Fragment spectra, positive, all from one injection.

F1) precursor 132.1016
86.0961(999) "C5H12N+"
88.0048(59)
93.0198(100)
96.9358(43)
111.0229(116)
113.9487(41)
114.0931(69)
115.9631(53)
132.1016(747) "C6H14NO2+ precursor"
Which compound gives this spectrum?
Likely formula C6H13NO2 ([M+H]+, ion C6H14NO2+). Observed at 503 s.
Possible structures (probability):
  Leucine, CC(C)CC(N)C(=O)O as [M+H]+: 0.15
  Isoleucine, CCC(C)C(N)C(=O)O as [M+H]+: 0.04
  3-methyl-3-propan-2-yloxiran-2-one, CC(C)C1(C)OC1=O as [M+NH4]+: 0.04
  something else: 0.77

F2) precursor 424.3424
83.0850(5) "C6H11+"
85.0283(114) "C4H5O2+"
86.0313(5)
109.0998(5)
144.1020(14) "C7H14NO2+"
371.2587(8)
371.7643(8)
424.3428(999) "C25H46NO4+ precursor"
Which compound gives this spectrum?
Composition C25H46NO4+; not identified further. Class: Fatty Acyls. Observed at 512 s.

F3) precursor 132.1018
86.0970(999) "C5H12N+"
87.0992(137)
99.0104(55)
106.0181(102)
112.0183(127)
121.9682(150)
132.1026(687) "C6H14NO2+ precursor"
Which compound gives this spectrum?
Likely formula C6H13NO2 ([M+H]+, ion C6H14NO2+). Class: Carboxylic acids and derivatives. Observed at 513 s.
Possible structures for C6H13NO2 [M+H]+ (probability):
  Leucine, CC(C)CC(N)C(=O)O: 0.29
  Isoleucine, CCC(C)C(N)C(=O)O: 0.13
  something else: 0.58

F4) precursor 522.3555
104.1058(23)
125.0010(57)
184.0729(999) "C5H15NO4P+"
185.0765(59)
522.3550(604) "C26H53NO7P+ precursor"
Identity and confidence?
LPC 18:1, C26H52NO7P, [M+H]+; lysophosphatidylcholine by its class-specific fragments. Observed at 514 s.

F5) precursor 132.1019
86.0970(999) "C5H12N+"
87.0565(31)
87.9975(50)
101.0118(43)
113.0929(60)
113.9653(37)
132.1018(470) "C6H14NO2+ precursor"
Which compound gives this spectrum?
Likely formula C6H13NO2 ([M+H]+, ion C6H14NO2+). Class: Carboxylic acids and derivatives. Observed at 514 s.
Possible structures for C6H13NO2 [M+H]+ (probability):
  Isoleucine, CCC(C)C(N)C(=O)O: 0.18
  Leucine, CC(C)CC(N)C(=O)O: 0.06
  something else: 0.76

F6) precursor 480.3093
98.9866(20)
104.1065(17)
124.9993(17)
142.0263(26)
173.0243(24)
184.0745(63) "C12H10NO+"
216.0634(20)
265.2480(29)
308.2963(40) "C20H38NO+"
309.2988(32)
339.2210(26)
339.2897(669) "C21H39O3+"
340.2922(133)
419.2592(36)
462.2971(234) "C23H45NO6P+"
463.2949(30)
463.7718(14)
478.2424(17)
480.3074(999) "C23H47NO7P+ precursor"
Annotation?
Composition C23H47NO7P+; not identified further. Class: Glycerophospholipids. Observed at 518 s.

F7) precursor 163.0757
77.0407(43)
105.0333(334) "C7H5O+"
116.9773(28)
117.9769(103)
148.0839(36)
163.0753(999) "C10H11O2+ precursor"
Which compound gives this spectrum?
Composition C10H11O2+; not identified further. May be an in-source fragment. Observed at 526 s.

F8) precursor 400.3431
85.0284(158) "C4H5O2+"
97.1013(6)
144.1033(24)
184.0745(10)
239.2428(6)
311.1886(5)
341.2698(39) "C20H37O4+"
342.2694(6)
400.3432(999) "C23H46NO4+ precursor"
What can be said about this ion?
Composition C23H46NO4+; not identified further. Class: Fatty Acyls. Observed at 532 s.

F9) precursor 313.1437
91.0536(999) "C7H7+"
92.0575(90)
136.9315(23)
149.0230(914) "C8H5O3+"
150.0256(47)
205.0860(188) "C12H13O3+"
206.0881(35)
313.1432(33) "C19H21O4+ precursor"
Best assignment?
Composition C19H21O4+; not identified further. Class: Benzene and substituted derivatives. Observed at 537 s.

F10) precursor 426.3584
85.0286(133) "C4H5O2+"
86.0319(7)
135.1185(6)
144.1017(18) "C7H14NO2+"
297.2070(5) "C17H29O4+"
367.2841(27) "C22H39O4+"
368.2886(8)
426.3586(999) "C25H48NO4+ precursor"
What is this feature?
Fragments are those of a acylcarnitine. Mass fits CAR 18:1, C25H47NO4, as [M+H]+. Observed at 541 s.

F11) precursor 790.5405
81.0703(32)
86.0951(31)
94.0299(22)
111.0814(22)
119.0872(22)
123.1146(28)
133.0989(36)
143.0890(34)
149.1351(34)
184.0736(999) "C5H15NO4P+"
185.0788(30)
265.2537(33)
339.2886(67) "C21H39O3+"
340.2921(21)
354.2773(33)
385.2715(45)
459.8281(25)
524.3666(35)
546.3654(47)
603.5444(43)
605.5485(136) "C39H73O4+"
606.5602(59) "C42H72NO+"
649.4258(25)
649.5210(727) "C43H69O4+"
650.5247(425) "C39H73NO4P+"
651.5229(79)
654.5757(27)
786.6017(79)
787.4647(59)
787.5983(110)
787.6655(60)
788.5557(22)
788.6095(32)
788.7048(21)
790.5400(475) "C45H77NO8P+ precursor"
Identity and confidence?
Composition C45H77NO8P+; not identified further. Class: Glycerophospholipids. Observed at 553 s.

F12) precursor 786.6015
184.0742(999) "C5H15NO4P+"
185.0753(56)
605.5526(82)
606.5582(40)
649.5216(360) "C43H69O4+"
650.5244(105)
782.5494(28)
783.5360(24)
784.4230(26)
784.5776(33)
786.6028(225) "C44H85NO8P+ precursor"
What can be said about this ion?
Fragments are those of a phosphatidylcholine. Mass fits PC 36:2, C44H84NO8P, as [M+H]+. Only the total of carbons and double bonds is known. Observed at 559 s.

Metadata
Instrument: maXis
Sample: run type: pooled QC
Dataset: CalTech murine model autism study
